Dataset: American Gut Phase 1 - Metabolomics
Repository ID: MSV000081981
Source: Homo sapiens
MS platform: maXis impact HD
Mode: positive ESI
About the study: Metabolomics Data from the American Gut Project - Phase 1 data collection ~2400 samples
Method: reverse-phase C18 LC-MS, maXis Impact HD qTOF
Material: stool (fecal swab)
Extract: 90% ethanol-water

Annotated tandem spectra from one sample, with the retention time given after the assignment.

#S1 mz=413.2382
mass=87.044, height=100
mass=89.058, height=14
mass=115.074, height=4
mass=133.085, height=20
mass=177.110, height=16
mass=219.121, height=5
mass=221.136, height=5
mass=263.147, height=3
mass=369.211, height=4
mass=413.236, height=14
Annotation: Likely formula C18H36O10 ([M+H]+, ion C18H37O10+). Confidence 0.92. Elutes at 175 s.
Fragment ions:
  87.044 = C4H7O2+
  89.058 = C4H9O2+
  133.085 = C6H13O3+
  177.110 = C8H17O4+
  219.121 = C10H19O5+
  221.136 = C10H21O5+
  413.236 = C18H37O10+ precursor
Possible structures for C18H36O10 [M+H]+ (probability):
  CC(=O)OCCOCCOCCOCCOCCOCCOCCOCCO (in silico) 0.15
  OCCOCCOCCOC=COCCOCCOCCOCCOCCO 0.08
  COC(=O)CCOCCOCCOCCOCCOCCOCCOCCO 0.07
  not listed 0.70

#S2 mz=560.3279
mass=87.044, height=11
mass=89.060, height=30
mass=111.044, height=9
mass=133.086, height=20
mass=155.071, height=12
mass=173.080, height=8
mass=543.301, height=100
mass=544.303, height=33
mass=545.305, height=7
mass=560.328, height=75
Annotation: Likely formula C24H46O13 ([M+NH4]+, ion C24H50NO13+). Confidence 0.94. Elutes at 166 s.
Fragment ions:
  87.044 = C4H7O2+
  89.060 = C4H9O2+
  111.044 = C6H7O2+
  133.086 = C6H13O3+
  173.080 = C8H13O4+
  543.301 = C24H47O13+ loss of NH3
  560.328 = C24H50NO13+ precursor

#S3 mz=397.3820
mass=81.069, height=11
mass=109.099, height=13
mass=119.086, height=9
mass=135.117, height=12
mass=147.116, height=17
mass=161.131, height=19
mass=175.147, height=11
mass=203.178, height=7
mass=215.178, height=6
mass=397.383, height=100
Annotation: Composition C29H49+; not identified further. Likely class: Steroids and steroid derivatives. Confidence 0.99. Elutes at 496 s.
Fragment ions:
  81.069 = C6H9+
  119.086 = C9H11+
  135.117 = C10H15+
  147.116 = C11H15+
  161.131 = C12H17+
  175.147 = C13H19+
  203.178 = C15H23+
  215.178 = C16H23+
  397.383 = C29H49+ precursor
Possible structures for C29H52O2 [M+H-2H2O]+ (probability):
  CCC(CCC(C)C1CCC2C3CCC4CC(O)CCC4(C)C3CC(O)C12C)C(C)C 0.06
  Stigmastane-3,6-diol, CCC(CCC(C)C1CCC2C3CC(O)C4CC(O)CCC4(C)C3CCC12C)C(C)C 0.05
  not listed 0.89

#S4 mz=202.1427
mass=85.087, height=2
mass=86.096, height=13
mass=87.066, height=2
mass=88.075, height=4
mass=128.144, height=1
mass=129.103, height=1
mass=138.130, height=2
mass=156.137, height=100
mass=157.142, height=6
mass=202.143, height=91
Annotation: Likely formula C10H19NO3 ([M+H]+, ion C10H20NO3+). Likely class: Carboxylic acids and derivatives. Confidence 0.98. Elutes at 33 s.
Fragment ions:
  86.096 = C5H12N+
  88.075 = C4H10NO+
  156.137 = C9H18NO+ loss of CH2O2
  202.143 = C10H20NO3+ precursor
Possible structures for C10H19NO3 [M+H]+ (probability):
  CC(=O)C(C)NC(CC(C)C)C(=O)O (in silico) 0.08
  CCC(C)C(NC(C)C(C)=O)C(=O)O (in silico) 0.07
  not listed 0.85

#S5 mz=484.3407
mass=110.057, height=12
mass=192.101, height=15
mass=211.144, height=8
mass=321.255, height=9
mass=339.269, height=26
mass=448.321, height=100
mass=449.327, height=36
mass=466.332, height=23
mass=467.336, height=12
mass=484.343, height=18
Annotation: Likely formula C30H45NO4 ([M+H]+, ion C30H46NO4+). Likely class: Steroids and steroid derivatives. Confidence 0.96. Elutes at 359 s.
Fragment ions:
  192.101 = C11H14NO2+
  321.255 = C24H33+
  339.269 = C24H35O+
  448.321 = C30H42NO2+ loss of 2 H2O
  466.332 = C30H44NO3+ loss of H2O
  467.336 = C30H45NO3+•
  484.343 = C30H46NO4+ precursor
Possible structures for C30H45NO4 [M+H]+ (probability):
  CC(CCC(=O)Nc1ccccc1O)C1CCC2C3CCC4CC(O)CCC4(C)C3CC(O)C12C (in silico) 0.10
  not listed 0.90

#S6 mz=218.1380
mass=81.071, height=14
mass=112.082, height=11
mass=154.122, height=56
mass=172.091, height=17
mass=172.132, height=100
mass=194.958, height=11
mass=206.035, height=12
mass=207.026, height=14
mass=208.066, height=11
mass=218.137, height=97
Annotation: Composition C10H20NO4+; not identified further. Likely class: Carboxylic acids and derivatives. Confidence 1.00. Elutes at 113 s.
Fragment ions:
  81.071 = C6H9+
  154.122 = C9H16NO+ loss of CH2O2 + H2O
  172.132 = C9H18NO2+ loss of CH2O2
  218.137 = C10H20NO4+ precursor

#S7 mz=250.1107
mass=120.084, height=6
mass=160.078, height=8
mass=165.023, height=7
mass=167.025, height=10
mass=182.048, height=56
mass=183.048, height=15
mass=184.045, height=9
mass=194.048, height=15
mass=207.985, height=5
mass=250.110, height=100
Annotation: Likely formula C11H15N5S ([M+H]+, ion C11H16N5S+). Likely class: Imidazopyrimidines. Confidence 0.93. Elutes at 242 s.
Fragment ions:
  167.025 = C5H5N5S+•
  182.048 = C6H8N5S+ loss of C5H8
  194.048 = C7H8N5S+ loss of C4H8
  250.110 = C11H16N5S+ precursor
Possible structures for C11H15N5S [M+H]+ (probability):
  N-(3-methylbut-2-enyl)-2-methylsulfanyl-7H-purin-6-amine, CSc1nc(NCC=C(C)C)c2[nH]cnc2n1 0.34
  not listed 0.66

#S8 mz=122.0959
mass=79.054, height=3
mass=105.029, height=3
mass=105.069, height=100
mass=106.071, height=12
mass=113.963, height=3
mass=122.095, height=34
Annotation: Composition C8H12N+; not identified further. Likely class: Benzene and substituted derivatives. Confidence 1.00. Elutes at 60 s.
Fragment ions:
  105.069 = C8H9+ loss of NH3
  122.095 = C8H12N+ precursor

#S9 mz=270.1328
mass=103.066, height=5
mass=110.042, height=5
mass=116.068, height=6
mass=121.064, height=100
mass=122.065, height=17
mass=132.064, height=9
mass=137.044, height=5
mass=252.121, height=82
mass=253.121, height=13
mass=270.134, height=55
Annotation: Likely formula C13H19NO5 ([M+H]+, ion C13H20NO5+). Confidence 0.94. Elutes at 31 s.
Fragment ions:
  121.064 = C8H9O+
  132.064 = C5H10NO3+
  137.044 = C4H9O5+
  252.121 = C13H18NO4+ loss of H2O
  270.134 = C13H20NO5+ precursor

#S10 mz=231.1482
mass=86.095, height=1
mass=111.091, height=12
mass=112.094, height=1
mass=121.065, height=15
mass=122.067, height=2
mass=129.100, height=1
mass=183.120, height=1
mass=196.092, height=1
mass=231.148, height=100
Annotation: Tentative composition C14H19N2O+. Confidence 0.53. Elutes at 153 s.
Fragment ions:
  86.095 = C5H12N+
  111.091 = C6H11N2+
  121.065 = C8H9O+
  231.148 = C14H19N2O+ precursor

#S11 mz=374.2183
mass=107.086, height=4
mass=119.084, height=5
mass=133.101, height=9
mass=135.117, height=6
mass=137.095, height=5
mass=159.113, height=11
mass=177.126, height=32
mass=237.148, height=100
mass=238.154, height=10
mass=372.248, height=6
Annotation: Likely formula C18H28O7 ([M+NH4]+, ion C18H32NO7+). Confidence 0.91. Elutes at 275 s.
Fragment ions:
  119.084 = C9H11+
  133.101 = C10H13+
  135.117 = C10H15+
  137.095 = C9H13O+
  177.126 = C12H17O+
  237.148 = C14H21O3+
  238.154 = C14H22O3+•

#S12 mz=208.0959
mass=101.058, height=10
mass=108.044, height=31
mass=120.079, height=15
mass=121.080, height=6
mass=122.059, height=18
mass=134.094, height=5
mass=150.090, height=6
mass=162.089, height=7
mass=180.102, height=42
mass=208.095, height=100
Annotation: Composition C11H14NO3+; not identified further. Confidence 1.00. Elutes at 155 s.
Fragment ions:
  108.044 = C6H6NO+
  122.059 = C7H8NO+ loss of C4H6O2
  150.090 = C9H12NO+ loss of C2H2O2
  180.102 = C10H14NO2+ loss of CO
  208.095 = C11H14NO3+ precursor

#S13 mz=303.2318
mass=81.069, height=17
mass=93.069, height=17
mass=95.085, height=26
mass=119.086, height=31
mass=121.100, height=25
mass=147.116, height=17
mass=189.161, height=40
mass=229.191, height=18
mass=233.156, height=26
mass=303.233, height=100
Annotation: Composition C20H31O2+; not identified further. Confidence 1.00. Elutes at 346 s.
Fragment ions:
  81.069 = C6H9+
  93.069 = C7H9+
  95.085 = C7H11+
  119.086 = C9H11+
  121.100 = C9H13+
  147.116 = C11H15+
  189.161 = C14H21+
  303.233 = C20H31O2+ precursor

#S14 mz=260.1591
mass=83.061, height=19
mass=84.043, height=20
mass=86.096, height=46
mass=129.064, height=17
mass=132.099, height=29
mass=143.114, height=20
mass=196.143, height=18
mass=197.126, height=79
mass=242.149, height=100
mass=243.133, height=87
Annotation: Likely formula C11H21N3O4 ([M+H]+, ion C11H22N3O4+). Likely class: Carboxylic acids and derivatives. Confidence 0.95. Elutes at 50 s.
Fragment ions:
  83.061 = C4H7N2+
  84.043 = C4H6NO+
  86.096 = C5H12N+
  196.143 = C10H18N3O+ loss of CH2O2 + H2O
  197.126 = C10H17N2O2+ loss of CH5NO2
  242.149 = C11H20N3O3+ loss of H2O
  243.133 = C11H19N2O4+ loss of NH3
Possible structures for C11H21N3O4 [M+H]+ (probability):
  Gln-Ile, CCC(C)C(NC(=O)C(N)CCC(N)=O)C(=O)O 0.10
  Gln-Leu, CC(C)CC(NC(=O)C(N)CCC(N)=O)C(=O)O 0.06
  not listed 0.84
